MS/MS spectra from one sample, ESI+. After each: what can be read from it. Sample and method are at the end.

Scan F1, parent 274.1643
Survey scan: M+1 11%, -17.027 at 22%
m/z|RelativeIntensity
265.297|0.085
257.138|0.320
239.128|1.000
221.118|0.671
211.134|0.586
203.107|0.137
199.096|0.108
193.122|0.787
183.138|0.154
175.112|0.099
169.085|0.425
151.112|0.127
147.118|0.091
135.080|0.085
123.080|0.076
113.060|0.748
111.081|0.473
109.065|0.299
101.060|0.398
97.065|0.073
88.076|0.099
Ion C13H24NO5+, likely [M+NH4]+ of C13H20O5; structure open. (p = 0.96). Elutes at 8.2 min. Energy setting: 30.
Possible structures for C13H20O5 [M+NH4]+ (probability): CC1CC(C)(C2OC(=O)C(C)C(O)C2C)OC1=O: 0.37 | CC(=O)C1(C)CC2(O)CC(C)(C(C)=O)OC2(C)O1: 0.08 | other: 0.55
Peak assignments: m/z 97.065 C6H9O+ | m/z 101.060 C5H9O2+ | m/z 109.065 C7H9O+ | m/z 111.081 C7H11O+ | m/z 113.060 C6H9O2+ | m/z 123.080 C8H11O+ | m/z 135.080 C9H11O+ | m/z 147.118 C11H15+ | m/z 151.112 C10H15O+ | m/z 175.112 C12H15O+ (CH9NO4 lost) | m/z 183.138 C11H19O2+ (C2H5NO3 lost) | m/z 203.107 C13H15O2+ (H9NO3 lost) | m/z 211.134 C12H19O3+ (CH5NO2 lost) | m/z 221.118 C13H17O3+ (2 H2O + NH3 lost) | m/z 239.128 C13H19O4+ (H2O + NH3 lost)

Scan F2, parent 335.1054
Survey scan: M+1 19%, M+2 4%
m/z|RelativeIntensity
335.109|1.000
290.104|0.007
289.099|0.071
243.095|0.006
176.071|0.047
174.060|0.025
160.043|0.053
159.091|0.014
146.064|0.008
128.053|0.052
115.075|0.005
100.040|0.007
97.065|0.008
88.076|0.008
Penicillin G, C16H18N2O4S, [M+H]+, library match (level 2). SMILES CC1(C)SC2C(NC(=O)Cc3ccccc3)C(=O)N2C1C(=O)O. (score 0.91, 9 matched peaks). Elutes at 8.0 min. Energy setting: 30.
Peak assignments: m/z 100.040 C4H6NO2+ | m/z 128.053 C6H10NS+ | m/z 146.064 C6H12NOS+ | m/z 160.043 C6H10NO2S+ | m/z 174.060 C7H12NO2S+ | m/z 176.071 C10H10NO2+ | m/z 335.109 precursor

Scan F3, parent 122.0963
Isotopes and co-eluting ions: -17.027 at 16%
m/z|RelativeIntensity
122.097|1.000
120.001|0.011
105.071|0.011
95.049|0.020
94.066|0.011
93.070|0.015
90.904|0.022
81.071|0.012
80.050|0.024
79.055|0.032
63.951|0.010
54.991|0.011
Composition C8H12N+; not identified further. (p = 0.95). Elutes at 7.7 min. Energy setting: 30.
Peak assignments: m/z 79.055 C6H7+ (C2H5N lost) | m/z 80.050 C5H6N+ (C3H6 lost) | m/z 81.071 C6H9+ (C2H3N lost) | m/z 93.070 C7H9+ (CH3N lost) | m/z 94.066 C6H8N+ (C2H4 lost) | m/z 105.071 C8H9+ (NH3 lost) | m/z 122.097 precursor

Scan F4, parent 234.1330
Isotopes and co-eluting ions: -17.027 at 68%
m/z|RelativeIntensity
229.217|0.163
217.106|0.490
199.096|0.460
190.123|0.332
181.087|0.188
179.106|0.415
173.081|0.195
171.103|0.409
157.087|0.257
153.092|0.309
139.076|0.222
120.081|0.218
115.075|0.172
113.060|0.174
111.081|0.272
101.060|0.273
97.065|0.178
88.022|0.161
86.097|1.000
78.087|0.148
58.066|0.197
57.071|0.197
Composition C10H20NO5+; not identified further. (p = 1.00). Elutes at 8.1 min. Energy setting: 30.
Peak assignments: m/z 57.071 C4H9+ | m/z 97.065 C6H9O+ | m/z 101.060 C5H9O2+ | m/z 111.081 C7H11O+ | m/z 113.060 C6H9O2+ | m/z 115.075 C6H11O2+ | m/z 139.076 C8H11O2+ (C2H9NO3 lost) | m/z 153.092 C9H13O2+ (CH7NO3 lost) | m/z 157.087 C8H13O3+ (C2H7NO2 lost) | m/z 171.103 C9H15O3+ (CH5NO2 lost) | m/z 173.081 C8H13O4+ (C2H7NO lost) | m/z 181.087 C10H13O3+ (2 H2O + NH3 lost)

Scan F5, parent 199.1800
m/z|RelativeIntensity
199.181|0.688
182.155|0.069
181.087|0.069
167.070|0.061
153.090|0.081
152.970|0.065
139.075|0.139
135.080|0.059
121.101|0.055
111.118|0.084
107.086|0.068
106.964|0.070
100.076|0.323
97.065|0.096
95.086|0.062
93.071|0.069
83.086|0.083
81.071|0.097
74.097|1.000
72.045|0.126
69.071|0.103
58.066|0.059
Ion C11H23N2O+, likely [M+H]+ of C11H22N2O; structure open. Class: Organic carbonic acids and derivatives. (p = 0.92). Elutes at 8.0 min. Energy setting: 30.
Possible structures for C11H22N2O [M+H]+ (probability): 3-cyclohexyl-1,1-diethylurea, CCN(CC)C(=O)NC1CCCCC1: 0.16 | other: 0.84
Peak assignments: m/z 58.066 C3H8N+ | m/z 69.071 C5H9+ | m/z 72.045 C3H6NO+ | m/z 74.097 C4H12N+ | m/z 81.071 C6H9+ | m/z 83.086 C6H11+ | m/z 93.071 C7H9+ | m/z 95.086 C7H11+ | m/z 97.065 C6H9O+ | m/z 100.076 C5H10NO+ (C6H13N lost) | m/z 107.086 C8H11+ (C3H12N2O lost) | m/z 111.118 C8H15+ (C3H8N2O lost) | m/z 121.101 C9H13+ (C2H10N2O lost) | m/z 182.155 C11H20NO+ (NH3 lost) | m/z 199.181 precursor

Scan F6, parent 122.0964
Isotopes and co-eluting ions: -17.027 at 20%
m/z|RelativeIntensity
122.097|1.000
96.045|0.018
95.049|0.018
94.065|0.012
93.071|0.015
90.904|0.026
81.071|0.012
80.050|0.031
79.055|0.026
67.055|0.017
Composition C8H12N+; not identified further. (p = 0.95). Elutes at 7.9 min. Energy setting: 30.
Peak assignments: m/z 67.055 C5H7+ (C3H5N lost) | m/z 79.055 C6H7+ (C2H5N lost) | m/z 80.050 C5H6N+ (C3H6 lost) | m/z 81.071 C6H9+ (C2H3N lost) | m/z 93.071 C7H9+ (CH3N lost) | m/z 94.065 C6H8N+ (C2H4 lost) | m/z 122.097 precursor

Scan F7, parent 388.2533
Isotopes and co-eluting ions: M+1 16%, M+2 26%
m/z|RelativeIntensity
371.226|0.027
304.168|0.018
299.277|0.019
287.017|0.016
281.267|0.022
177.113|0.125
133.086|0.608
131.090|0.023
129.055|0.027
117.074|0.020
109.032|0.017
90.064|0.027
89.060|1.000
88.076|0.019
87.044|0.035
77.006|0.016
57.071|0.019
Best structure, with high confidence: Octaethylene glycol, OCCOCCOCCOCCOCCOCCOCCOCCO (C16H34O9, [M+NH4]+). Class: Organooxygen compounds. (p = 0.90). Elutes at 7.6 min. Energy setting: 30.
Possible structures for C16H34O9 [M+NH4]+ (probability): Octaethylene glycol, OCCOCCOCCOCCOCCOCCOCCOCCO: 0.90 | other: 0.10
Peak assignments: m/z 89.060 C4H9O2+ from *CCOCCO | m/z 133.086 C6H13O3+ from *CCOCCOCCO | m/z 177.113 C8H17O4+ from *CCOCCOCCOCCO

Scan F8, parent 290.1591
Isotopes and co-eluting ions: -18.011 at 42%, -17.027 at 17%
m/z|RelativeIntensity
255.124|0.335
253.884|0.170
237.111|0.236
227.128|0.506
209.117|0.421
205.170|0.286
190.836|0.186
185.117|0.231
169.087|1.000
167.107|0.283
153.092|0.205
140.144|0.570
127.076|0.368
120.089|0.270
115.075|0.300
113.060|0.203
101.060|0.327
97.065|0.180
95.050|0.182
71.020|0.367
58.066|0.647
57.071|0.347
Composition C13H24NO6+; not identified further. (p = 0.99). Elutes at 8.0 min. Energy setting: 30.
Peak assignments: m/z 57.071 C4H9+ | m/z 95.050 C6H7O+ | m/z 97.065 C6H9O+ | m/z 101.060 C5H9O2+ | m/z 113.060 C6H9O2+ | m/z 115.075 C6H11O2+ | m/z 127.076 C7H11O2+ | m/z 153.092 C9H13O2+ | m/z 167.107 C10H15O2+ | m/z 169.087 C9H13O3+ | m/z 209.117 C12H17O3+ (CH7NO3 lost) | m/z 227.128 C12H19O4+ (CH5NO2 lost) | m/z 255.124 C13H19O5+ (H2O + NH3 lost)

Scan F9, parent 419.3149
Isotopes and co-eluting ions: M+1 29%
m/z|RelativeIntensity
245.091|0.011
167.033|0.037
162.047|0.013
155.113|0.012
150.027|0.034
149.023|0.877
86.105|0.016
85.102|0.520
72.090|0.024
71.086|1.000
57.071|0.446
No confident match or formula. Elutes at 8.0 min. Energy setting: 30.

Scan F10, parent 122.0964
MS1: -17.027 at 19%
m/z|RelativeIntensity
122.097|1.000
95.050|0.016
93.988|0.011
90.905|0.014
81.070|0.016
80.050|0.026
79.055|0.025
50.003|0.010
Composition C8H12N+; not identified further. (p = 0.95). Elutes at 8.2 min. Energy setting: 30.
Peak assignments: m/z 50.003 C3N+ (C5H12 lost) | m/z 79.055 C6H7+ (C2H5N lost) | m/z 80.050 C5H6N+ (C3H6 lost) | m/z 81.070 C6H9+ (C2H3N lost) | m/z 122.097 precursor

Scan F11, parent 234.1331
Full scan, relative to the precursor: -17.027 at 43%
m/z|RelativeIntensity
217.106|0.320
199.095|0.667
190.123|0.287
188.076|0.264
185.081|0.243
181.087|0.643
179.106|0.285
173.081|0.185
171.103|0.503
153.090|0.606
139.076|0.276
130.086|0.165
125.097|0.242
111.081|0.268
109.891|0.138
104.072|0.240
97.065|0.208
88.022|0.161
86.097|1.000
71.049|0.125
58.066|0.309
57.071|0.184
Composition C10H20NO5+; not identified further. (p = 1.00). Elutes at 7.4 min. Energy setting: 30.
Peak assignments: m/z 57.071 C4H9+ | m/z 71.049 C4H7O+ | m/z 97.065 C6H9O+ | m/z 111.081 C7H11O+ | m/z 125.097 C8H13O+ | m/z 139.076 C8H11O2+ (C2H9NO3 lost) | m/z 171.103 C9H15O3+ (CH5NO2 lost) | m/z 173.081 C8H13O4+ (C2H7NO lost) | m/z 181.087 C10H13O3+ (2 H2O + NH3 lost) | m/z 185.081 C9H13O4+ (CH7NO lost)

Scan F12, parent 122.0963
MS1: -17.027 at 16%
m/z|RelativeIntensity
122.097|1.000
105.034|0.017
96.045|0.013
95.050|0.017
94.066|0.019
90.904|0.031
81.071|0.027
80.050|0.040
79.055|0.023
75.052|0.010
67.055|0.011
Composition C8H12N+; not identified further. (p = 0.95). Elutes at 7.5 min. Energy setting: 30.
Peak assignments: m/z 67.055 C5H7+ (C3H5N lost) | m/z 79.055 C6H7+ (C2H5N lost) | m/z 80.050 C5H6N+ (C3H6 lost) | m/z 81.071 C6H9+ (C2H3N lost) | m/z 94.066 C6H8N+ (C2H4 lost) | m/z 122.097 precursor

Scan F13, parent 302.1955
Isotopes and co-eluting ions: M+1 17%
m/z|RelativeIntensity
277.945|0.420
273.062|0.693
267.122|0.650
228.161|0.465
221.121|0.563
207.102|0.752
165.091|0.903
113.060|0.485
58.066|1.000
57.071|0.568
Composition C15H28NO5+; not identified further. (p = 0.94). Elutes at 8.0 min. Energy setting: 30.
Peak assignments: m/z 57.071 C4H9+ | m/z 58.066 C3H8N+ | m/z 113.060 C6H9O2+ | m/z 165.091 C10H13O2+ | m/z 207.102 C12H15O3+ (C3H13NO2 lost) | m/z 228.161 C12H22NO3+ (C3H6O2 lost)

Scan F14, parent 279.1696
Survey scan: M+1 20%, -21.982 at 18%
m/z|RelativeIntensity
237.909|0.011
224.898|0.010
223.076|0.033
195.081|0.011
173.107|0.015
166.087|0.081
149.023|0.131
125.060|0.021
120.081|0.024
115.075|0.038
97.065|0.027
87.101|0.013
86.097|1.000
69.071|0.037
Ion C15H23N2O3+, likely [M+H]+ of C15H22N2O3; structure open. Class: Carboxylic acids and derivatives. (p = 0.99). Elutes at 7.6 min. Energy setting: 30.
Possible structures for C15H22N2O3 [M+H]+ (probability): H-Ile-Phe, CCC(C)C(N)C(=O)NC(Cc1ccccc1)C(=O)O: 0.17 | H-Leu-Phe-OH, CC(C)CC(N)C(=O)NC(Cc1ccccc1)C(=O)O: 0.06 | other: 0.77
Peak assignments: m/z 86.097 C5H12N+ | m/z 149.023 C8H5O3+ | m/z 166.087 C9H12NO2+

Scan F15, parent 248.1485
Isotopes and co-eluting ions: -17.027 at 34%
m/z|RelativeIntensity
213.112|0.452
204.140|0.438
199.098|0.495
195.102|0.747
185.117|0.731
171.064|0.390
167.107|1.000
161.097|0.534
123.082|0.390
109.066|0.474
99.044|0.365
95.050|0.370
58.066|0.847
Composition C11H22NO5+; not identified further. (p = 0.93). Elutes at 7.6 min. Energy setting: 30.
Peak assignments: m/z 95.050 C6H7O+ | m/z 99.044 C5H7O2+ | m/z 109.066 C7H9O+ | m/z 123.082 C8H11O+ | m/z 167.107 C10H15O2+ (CH7NO3 lost) | m/z 195.102 C11H15O3+ (2 H2O + NH3 lost)

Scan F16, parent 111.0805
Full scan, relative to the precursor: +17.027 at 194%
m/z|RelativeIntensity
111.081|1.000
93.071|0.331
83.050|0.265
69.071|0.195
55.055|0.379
Ion C7H11O+, likely [M+H]+ of C7H10O; structure open. (p = 0.91). Elutes at 7.6 min. Energy setting: 30.
Peak assignments: m/z 55.055 C4H7+ (C3H4O lost) | m/z 69.071 C5H9+ (C2H2O lost) | m/z 83.050 C5H7O+ (C2H4 lost) | m/z 93.071 C7H9+ (H2O lost) | m/z 111.081 precursor

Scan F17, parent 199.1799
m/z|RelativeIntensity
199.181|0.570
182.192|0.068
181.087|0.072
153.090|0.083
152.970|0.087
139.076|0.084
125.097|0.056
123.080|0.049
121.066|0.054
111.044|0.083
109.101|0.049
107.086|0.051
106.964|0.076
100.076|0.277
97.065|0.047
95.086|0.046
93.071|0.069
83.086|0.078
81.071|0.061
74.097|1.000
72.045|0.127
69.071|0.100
Ion C11H23N2O+, likely [M+H]+ of C11H22N2O; structure open. (p = 0.91). Elutes at 7.6 min. Energy setting: 30.
Possible structures for C11H22N2O [M+H]+ (probability): 3-cyclohexyl-1,1-diethylurea, CCN(CC)C(=O)NC1CCCCC1: 0.16 | other: 0.84
Peak assignments: m/z 69.071 C5H9+ | m/z 72.045 C3H6NO+ | m/z 74.097 C4H12N+ | m/z 81.071 C6H9+ | m/z 83.086 C6H11+ | m/z 93.071 C7H9+ | m/z 95.086 C7H11+ | m/z 97.065 C6H9O+ | m/z 100.076 C5H10NO+ (C6H13N lost) | m/z 107.086 C8H11+ (C3H12N2O lost) | m/z 109.101 C8H13+ (C3H10N2O lost) | m/z 125.097 C8H13O+ (C3H10N2 lost) | m/z 199.181 precursor

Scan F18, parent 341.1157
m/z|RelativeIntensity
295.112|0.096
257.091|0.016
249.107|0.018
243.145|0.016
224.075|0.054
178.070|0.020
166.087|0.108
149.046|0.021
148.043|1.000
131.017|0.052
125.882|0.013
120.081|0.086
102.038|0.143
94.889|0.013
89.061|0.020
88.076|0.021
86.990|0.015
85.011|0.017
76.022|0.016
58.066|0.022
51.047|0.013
Ion C15H21N2O5S+, likely [M+H]+ of C15H20N2O5S; structure open. Class: Carboxylic acids and derivatives. (p = 1.00). Elutes at 7.7 min. Energy setting: 30.
Possible structures for C15H20N2O5S [M+H]+ (probability): CC(NC(CS)C(=O)O)C(=O)NC(Cc1ccccc1)C(=O)O (in silico): 0.07 | CC(NC(CS)C(=O)NC(Cc1ccccc1)C(=O)O)C(=O)O (in silico): 0.06 | other: 0.87
Peak assignments: m/z 102.038 C4H8NS+ | m/z 120.081 C8H10N+ | m/z 131.017 C5H7O2S+ | m/z 148.043 C5H10NO2S+ | m/z 166.087 C9H12NO2+ | m/z 224.075 C11H14NO2S+ | m/z 295.112 C14H19N2O3S+ (CH2O2 lost)

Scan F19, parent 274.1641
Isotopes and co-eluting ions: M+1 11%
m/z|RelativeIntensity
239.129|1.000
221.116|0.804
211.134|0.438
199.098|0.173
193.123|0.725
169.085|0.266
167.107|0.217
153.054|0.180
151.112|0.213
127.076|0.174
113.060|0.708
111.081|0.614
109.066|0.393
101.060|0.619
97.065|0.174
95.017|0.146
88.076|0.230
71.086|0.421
Composition C13H24NO5+; not identified further. (p = 0.99). Elutes at 7.6 min. Energy setting: 30.
Peak assignments: m/z 71.086 C5H11+ | m/z 97.065 C6H9O+ | m/z 101.060 C5H9O2+ | m/z 109.066 C7H9O+ | m/z 111.081 C7H11O+ | m/z 113.060 C6H9O2+ | m/z 127.076 C7H11O2+ | m/z 151.112 C10H15O+ | m/z 167.107 C10H15O2+ | m/z 193.123 C12H17O2+ (CH7NO3 lost) | m/z 211.134 C12H19O3+ (CH5NO2 lost) | m/z 239.129 C13H19O4+ (H2O + NH3 lost)

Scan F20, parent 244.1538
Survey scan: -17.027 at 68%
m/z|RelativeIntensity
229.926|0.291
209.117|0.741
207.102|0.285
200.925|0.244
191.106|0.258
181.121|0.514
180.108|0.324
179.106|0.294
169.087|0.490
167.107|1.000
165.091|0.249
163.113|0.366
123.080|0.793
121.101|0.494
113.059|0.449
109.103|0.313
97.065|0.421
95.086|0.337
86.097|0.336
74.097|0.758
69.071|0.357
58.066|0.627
Composition C12H22NO4+; not identified further. (p = 1.00). Elutes at 7.7 min. Energy setting: 30.
Peak assignments: m/z 69.071 C5H9+ | m/z 95.086 C7H11+ | m/z 97.065 C6H9O+ | m/z 109.103 C8H13+ | m/z 113.059 C6H9O2+ | m/z 121.101 C9H13+ | m/z 123.080 C8H11O+ | m/z 163.113 C11H15O+ (CH7NO3 lost) | m/z 165.091 C10H13O2+ (C2H9NO2 lost) | m/z 167.107 C10H15O2+ (C2H7NO2 lost) | m/z 169.087 C9H13O3+ (C3H9NO lost) | m/z 209.117 C12H17O3+ (H2O + NH3 lost)

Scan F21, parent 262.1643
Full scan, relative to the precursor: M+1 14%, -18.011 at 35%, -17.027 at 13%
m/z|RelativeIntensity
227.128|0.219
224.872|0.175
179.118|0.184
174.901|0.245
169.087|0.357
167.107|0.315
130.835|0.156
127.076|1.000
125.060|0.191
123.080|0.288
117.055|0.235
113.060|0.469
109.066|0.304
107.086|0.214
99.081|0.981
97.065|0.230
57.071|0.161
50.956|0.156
Composition C12H24NO5+; not identified further. (p = 0.99). Elutes at 8.2 min. Energy setting: 30.
Peak assignments: m/z 57.071 C4H9+ | m/z 97.065 C6H9O+ | m/z 99.081 C6H11O+ | m/z 107.086 C8H11+ | m/z 109.066 C7H9O+ | m/z 113.060 C6H9O2+ | m/z 117.055 C5H9O3+ | m/z 123.080 C8H11O+ | m/z 125.060 C7H9O2+ | m/z 127.076 C7H11O2+ | m/z 167.107 C10H15O2+ (C2H9NO3 lost) | m/z 169.087 C9H13O3+ (C3H11NO2 lost) | m/z 227.128 C12H19O4+ (H2O + NH3 lost)

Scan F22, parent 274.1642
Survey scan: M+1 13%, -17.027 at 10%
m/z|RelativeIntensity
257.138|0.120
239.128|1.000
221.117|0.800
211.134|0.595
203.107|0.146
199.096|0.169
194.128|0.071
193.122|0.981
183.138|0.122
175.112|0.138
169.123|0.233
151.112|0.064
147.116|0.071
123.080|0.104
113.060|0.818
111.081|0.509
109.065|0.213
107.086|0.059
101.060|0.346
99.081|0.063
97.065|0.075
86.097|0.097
Ion C13H24NO5+, likely [M+NH4]+ of C13H20O5; structure open. (p = 0.97). Elutes at 7.8 min. Energy setting: 30.
Possible structures for C13H20O5 [M+NH4]+ (probability): CC1CC(C)(C2OC(=O)C(C)C(O)C2C)OC1=O: 0.37 | CC(=O)C1(C)CC2(O)CC(C)(C(C)=O)OC2(C)O1: 0.08 | other: 0.55
Peak assignments: m/z 97.065 C6H9O+ | m/z 99.081 C6H11O+ | m/z 101.060 C5H9O2+ | m/z 107.086 C8H11+ | m/z 109.065 C7H9O+ | m/z 111.081 C7H11O+ | m/z 113.060 C6H9O2+ | m/z 123.080 C8H11O+ | m/z 151.112 C10H15O+ | m/z 169.123 C10H17O2+ | m/z 175.112 C12H15O+ (CH9NO4 lost) | m/z 183.138 C11H19O2+ (C2H5NO3 lost) | m/z 203.107 C13H15O2+ (H9NO3 lost) | m/z 211.134 C12H19O3+ (CH5NO2 lost) | m/z 221.117 C13H17O3+ (2 H2O + NH3 lost) | m/z 239.128 C13H19O4+ (H2O + NH3 lost)

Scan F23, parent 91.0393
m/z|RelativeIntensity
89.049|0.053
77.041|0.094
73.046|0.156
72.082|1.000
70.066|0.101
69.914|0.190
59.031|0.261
No annotation. Elutes at 7.6 min. Energy setting: 30.

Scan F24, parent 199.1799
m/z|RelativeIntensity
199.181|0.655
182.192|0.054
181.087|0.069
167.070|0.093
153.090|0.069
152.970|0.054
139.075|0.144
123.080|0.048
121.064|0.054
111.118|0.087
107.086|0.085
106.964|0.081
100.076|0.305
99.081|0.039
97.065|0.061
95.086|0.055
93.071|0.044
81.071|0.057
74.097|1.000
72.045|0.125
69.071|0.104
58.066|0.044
Ion C11H23N2O+, likely [M+H]+ of C11H22N2O; structure open. Class: Organic carbonic acids and derivatives. (p = 0.92). Elutes at 7.8 min. Energy setting: 30.
Possible structures for C11H22N2O [M+H]+ (probability): 3-cyclohexyl-1,1-diethylurea, CCN(CC)C(=O)NC1CCCCC1: 0.16 | other: 0.84
Peak assignments: m/z 58.066 C3H8N+ | m/z 69.071 C5H9+ | m/z 72.045 C3H6NO+ | m/z 74.097 C4H12N+ | m/z 81.071 C6H9+ | m/z 93.071 C7H9+ | m/z 95.086 C7H11+ | m/z 97.065 C6H9O+ | m/z 100.076 C5H10NO+ (C6H13N lost) | m/z 107.086 C8H11+ (C3H12N2O lost) | m/z 111.118 C8H15+ (C3H8N2O lost) | m/z 199.181 precursor

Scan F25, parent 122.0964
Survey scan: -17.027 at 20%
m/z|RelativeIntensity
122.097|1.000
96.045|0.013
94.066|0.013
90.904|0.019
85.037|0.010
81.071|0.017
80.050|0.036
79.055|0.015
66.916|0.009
Composition C8H12N+; not identified further. (p = 0.95). Elutes at 8.0 min. Energy setting: 30.
Peak assignments: m/z 79.055 C6H7+ (C2H5N lost) | m/z 80.050 C5H6N+ (C3H6 lost) | m/z 81.071 C6H9+ (C2H3N lost) | m/z 94.066 C6H8N+ (C2H4 lost) | m/z 122.097 precursor

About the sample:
Organism: Homo sapiens
Acquired on: Agilent 6545 QTOF
This injection: genotype: KDM2B knockdown (shKDM2B); extract: 80% methanol; material: breast cancer cells; strain: MDA-MB-231; chromatography: Reversed phase; Agilent InfityLab Poroshell 120 SB-C18 (100 x 2.1mm, 2.7um)
Title: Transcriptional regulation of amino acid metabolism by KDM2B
